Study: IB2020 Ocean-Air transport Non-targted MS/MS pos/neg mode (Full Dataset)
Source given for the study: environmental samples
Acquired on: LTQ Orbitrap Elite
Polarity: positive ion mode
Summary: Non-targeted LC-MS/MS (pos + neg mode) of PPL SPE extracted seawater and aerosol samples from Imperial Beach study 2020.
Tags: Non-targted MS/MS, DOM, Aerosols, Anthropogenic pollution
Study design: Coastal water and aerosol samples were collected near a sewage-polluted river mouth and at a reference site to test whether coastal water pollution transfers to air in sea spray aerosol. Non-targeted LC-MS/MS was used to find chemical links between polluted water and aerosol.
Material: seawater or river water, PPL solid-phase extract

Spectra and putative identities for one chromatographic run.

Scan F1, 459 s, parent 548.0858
Abundant	548.0851 [C18H20FKN9O6S+ (precursor)]
Less abundant	258.1246,372.1473,374.1446
Low abundance	96.0802 [C6H10N+],246.0798,248.0764,260.1215,368.0285,386.0411,408.1239 [C16H19FN7O3S+],409.1137,410.1205 [C15H17FN7O6+],530.0751 [C18H18FKN9O5S+ loss of H2O]
Ion C18H20FKN9O6S+; neutral C18H20FN9O6S, RDBE 13; structure open.

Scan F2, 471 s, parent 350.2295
Abundant	350.2289 [C18H33NNaO4+ (precursor)]
Low abundance	288.2283 [C17H31NNaO+ loss of CH2O3],314.2477,332.2187 [C18H31NNaO3+ loss of H2O],332.2572
Likely formula C18H33NO4 ([M+Na]+, ion C18H33NNaO4+).

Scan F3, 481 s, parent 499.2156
Abundant	295.1140 [C13H20NaO6+],309.1295 [C14H22NaO6+],395.1663 [C18H28NaO8+],499.2129 [C22H36NaO11+ (precursor)]
Less abundant	209.0777 [C9H14NaO4+],213.0726 [C8H14NaO5+],223.0928 [C10H16NaO4+],299.1088 [C12H20NaO7+],313.1245 [C13H22NaO7+],399.1599 [C17H28NaO9+],481.2933
Low abundance	195.0620 [C8H12NaO4+],227.0878 [C9H16NaO5+],385.1455 [C16H26NaO9+]
Likely formula C22H36O11 ([M+Na]+, ion C22H36NaO11+).

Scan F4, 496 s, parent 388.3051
Abundant	130.0856 [C6H12NO2+],388.3042 [C21H42NO5+ (precursor)]
Low abundance	158.1168 [C8H16NO2+],202.1063 [C9H16NO4+],230.1375 [C11H20NO4+],314.2675 [C18H36NO3+ loss of C3H6O2]
Best ion formula, uncertain: C21H42NO5+.

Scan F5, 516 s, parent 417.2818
Abundant	417.2804 [C20H42NaO7+ (precursor)]
Less abundant	273.2202 [C19H29O+]
Low abundance	255.2098,274.2238
Likely formula C20H42O7 ([M+Na]+, ion C20H42NaO7+). This ion alone may not settle the call.

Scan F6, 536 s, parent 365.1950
Abundant	117.0540 [C5H9O3+],305.1735 [C18H25O4+ loss of C2H4O2]
Less abundant	147.0434 [C9H7O2+],221.0798 [C12H13O4+],229.1212 [C15H17O2+],231.1369 [C15H19O2+],243.1371 [C16H19O2+],275.1631 [C17H23O3+ loss of C3H6O3],333.1844,347.1970
Low abundance	59.0487 [C3H7O+],245.1528 [C16H21O2+],259.1684 [C17H23O2+],320.2927
Ion formula C20H29O6+; adduct and structure open.

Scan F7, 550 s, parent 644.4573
Abundant	73.0643 [C4H9O+],131.0696 [C6H11O3+],145.0852 [C7H13O3+]
Low abundance	87.0438 [C4H7O2+],104.1068,107.1439,117.0540 [C5H9O3+],132.1009,159.8717,256.2982 [C17H38N+],259.7559,289.8082,297.7907,613.8455
Likely formula C31H62O12 ([M+NH4]+, ion C31H66NO12+).
Candidates for C31H62O12 [M+NH4]+, with the chance of each: CCCCCCCCOCCOCCOCCOCCOCCOCCOCCOCCOCCOCCC(=O)OCC: 48%; other: 52%

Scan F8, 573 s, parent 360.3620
Abundant	119.0850 [C9H11+],360.3617 [C25H46N+ (precursor)]
Less abundant	240.2675 [C16H34N+]
Low abundance	90.9195,120.0880,140.9200,176.9474,195.0738,232.2754,253.7175,284.2731,290.9354,340.9975
Ion formula C25H46N+; adduct and structure open.

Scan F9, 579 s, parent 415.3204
Abundant	383.2075,397.3076 [C27H41O2+ loss of H2O]
Less abundant	95.0849 [C7H11+],107.0850 [C8H11+],109.1006 [C8H13+],120.0552,161.1318 [C12H17+],215.1791 [C16H23+],253.1936 [C19H25+],271.2055,283.2404 [C21H31+],383.2578,397.2683,407.9993
Ion formula C27H43O3+; adduct and structure open.
Candidates for C27H42O3 [M+H]+, with the chance of each: 25-hydroxy-24-oxocalciol, C=C1CCC(O)CC1=CC=C1CCCC2(C)C1CCC2C(C)CCC(=O)C(C)(C)O: 4%; 16-Dehydroepicalcitriol, C=C1C(=CC=C2CCCC3(C)C(C(C)CCCC(C)(C)O)=CCC23)CC(O)CC1O: 3%; C=C1C(=CC=C2CCCC3(C)C2CCC3C(C)CCC2OC2(C)C)CC(O)CC1O: 3%; other: 90%

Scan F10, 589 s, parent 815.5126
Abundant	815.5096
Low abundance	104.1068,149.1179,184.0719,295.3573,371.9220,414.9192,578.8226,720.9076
No annotation.

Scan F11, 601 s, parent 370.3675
Abundant	72.0803 [C4H10N+],118.0857 [C5H12NO2+]
Less abundant	119.0890
Low abundance	73.0836,346.0049,359.9978
Ion formula C23H48NO2+; adduct and structure open.
Candidates, with the chance of each: 1-carboxyethyl-dimethyl-octadecylazanium, CCCCCCCCCCCCCCCCCC[N+](C)(C)C(C)C(=O)O as [M]+: 4%; CCCCCCCCCCCCCCCCC(C)NC(C(=O)O)C(C)C as [M+H]+ (in silico): 3%; octadecyl 2-amino-3-methylbutanoate, CCCCCCCCCCCCCCCCCCOC(=O)C(N)C(C)C as [M+H]+: 3%; other: 90%

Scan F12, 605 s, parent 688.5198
Abundant	89.0591 [C4H9O2+],133.0853 [C6H13O3+]
Less abundant	71.0850 [C5H11+],85.1006 [C6H13+],107.0694 [C4H11O3+],117.0904 [C6H13O2+],177.1113 [C8H17O4+],547.4675
Low abundance	57.0698 [C4H9+],73.0645 [C4H9O+],87.0436 [C4H7O2+],121.1004 [C9H13+],131.0701 [C6H11O3+],237.2208 [C16H29O+]
Likely formula C34H70O12 ([M+NH4]+, ion C34H74NO12+).
Candidates for C34H70O12 [M+NH4]+, with the chance of each: CCCCCCCCCCCCOCCOCCOCCOCCOCCOCCOCCOCCOCCOCCOCCO: 50%; other: 50%

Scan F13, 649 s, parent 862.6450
Abundant	89.0592 [C4H9O2+],133.0854 [C6H13O3+]
Less abundant	85.1008 [C6H13+],87.0436 [C4H7O2+],117.0906 [C6H13O2+],177.1113 [C8H17O4+]
Low abundance	83.0850 [C6H11+],95.0151,97.1005 [C7H13+],107.0696 [C4H11O3+],111.1161 [C8H15+],130.0850,221.1369 [C10H21O5+],331.3001
Likely formula C43H88O15 ([M+NH4]+, ion C43H92NO15+).
Candidates for C43H88O15 [M+NH4]+, with the chance of each: CCCCCCCCCCCCCCCOCCOCCOCCOCCOCCOCCOCCOCCOCCOCCOCCOCCOCCOCCO: 30%; other: 70%

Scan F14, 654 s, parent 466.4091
Abundant	89.0591,133.0852,239.1475 [C10H23O6+]
Less abundant	71.0851 [C5H11+],85.1003 [C6H13+],151.0959 [C6H15O4+],177.1112,195.1214 [C8H19O5+],434.3169
Low abundance	57.0697 [C4H9+],107.0691 [C4H11O3+],109.1005 [C8H13+],448.3218,455.9934
Likely formula C25H52O6 ([M+NH4]+, ion C25H56NO6+). Likely class: Organooxygen compounds.
Candidates for C25H52O6 [M+NH4]+, with the chance of each: CCCCCCCCCCCCCCCOCCOCCOCCOCCOCCO: 53%; other: 47%

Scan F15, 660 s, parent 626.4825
Abundant	71.0850 [C5H11+],131.0697 [C6H11O3+]
Less abundant	57.0700 [C4H9+],59.0487 [C3H7O+],73.0646 [C4H9O+],85.1008 [C6H13+],89.0592 [C4H9O2+],97.1009 [C7H13+],103.0386 [C4H7O3+],117.0545 [C5H9O3+],117.0904 [C6H13O2+],133.0856 [C6H13O3+],283.2616 [C18H35O2+],539.1249
Likely formula C32H64O10 ([M+NH4]+, ion C32H68NO10+).

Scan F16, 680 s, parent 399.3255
Abundant	255.2096 [C19H27+]
Less abundant	217.1942 [C16H25+],285.2569 [C21H33+],381.3133 [C27H41O+ loss of H2O]
Low abundance	69.0694 [C5H9+],95.0851 [C7H11+],109.1005 [C8H13+],115.0745 [C6H11O2+],121.1005 [C9H13+],135.1162 [C10H15+],147.1160 [C11H15+],149.1320 [C11H17+],161.1317 [C12H17+],181.1212 [C11H17O2+]
Neutral formula C27H44O3 ([M+H-H2O]+); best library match Tigogenin, SMILES CC1CCC2(OC1)OC1CC3C4CCC5CC(O)CCC5(C)C4CCC3(C)C1C2C.

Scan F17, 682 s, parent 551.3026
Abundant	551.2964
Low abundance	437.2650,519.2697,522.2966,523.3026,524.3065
Unassigned.

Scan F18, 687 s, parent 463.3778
Abundant	127.0747 [C7H11O2+],139.0747 [C8H11O2+],347.3293 [C24H43O+],417.3709 [C28H49O2+ loss of CH2O2]
Less abundant	71.0850 [C5H11+],85.1006 [C6H13+],109.1005 [C8H13+],111.1162 [C8H15+],167.0696 [C9H11O3+],177.0902 [C11H13O2+],301.2876 [C22H37+],319.2978 [C22H39O+],373.3085 [C25H41O2+ loss of C4H10O2],445.3654 [C29H49O3+ loss of H2O]
Ion formula C29H51O4+; adduct and structure open.

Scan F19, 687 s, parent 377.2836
Abundant	377.2810 [C27H37O+ (precursor)]
Less abundant	173.0953 [C12H13O+],267.1731 [C19H23O+]
Low abundance	69.0694 [C5H9+],95.0848 [C7H11+],109.1004 [C8H13+],171.0796 [C12H11O+],209.1316 [C16H17+],223.1108 [C16H15O+],247.1473 [C19H19+],251.1435,251.1801,265.1574 [C19H21O+],359.2670
Ion formula C27H37O+; adduct and structure open.

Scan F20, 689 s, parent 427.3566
Abundant	427.3560 [C29H47O2+ (precursor)]
Less abundant	409.3447 [C29H45O+ loss of H2O]
Low abundance	83.0850 [C6H11+],95.0849 [C7H11+],109.1007 [C8H13+],123.1157 [C9H15+],135.1156 [C10H15+],147.1158 [C11H15+],149.1315 [C11H17+],165.0903 [C10H13O2+],175.1116 [C12H15O+],231.1367 [C15H19O2+],315.2669 [C22H35O+],395.2898
Ion formula C29H47O2+; adduct and structure open.

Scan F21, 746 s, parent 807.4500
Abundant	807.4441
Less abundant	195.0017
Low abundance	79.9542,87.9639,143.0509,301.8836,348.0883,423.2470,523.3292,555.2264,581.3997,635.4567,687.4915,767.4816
No annotation.

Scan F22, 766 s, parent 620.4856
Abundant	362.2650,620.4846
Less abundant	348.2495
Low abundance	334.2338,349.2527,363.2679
No confident match or formula.

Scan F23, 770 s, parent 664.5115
Abundant	378.2595 [C20H37NNaO4+],664.5126 [C37H71NNaO7+ (precursor)]
Less abundant	577.4760,646.4968
Low abundance	128.0316 [C3H7NNaO3+],283.2622 [C18H35O2+],309.2401 [C19H33O3+],309.2776 [C20H37O2+],311.2932 [C20H39O2+],320.8912,360.2498 [C20H35NNaO3+],392.2774,450.9513,496.2622
Likely formula C37H71NO7 ([M+Na]+, ion C37H71NNaO7+). Likely class: Carboxylic acids and derivatives.
Candidates for C37H71NO7 [M+Na]+, with the chance of each: CC(C)CCCCCCCCCCCC(O)CC(=O)OC(CCCCCCCCCCCC(C)C)CC(=O)NC(CO)C(=O)O (in silico): 16%; other: 84%
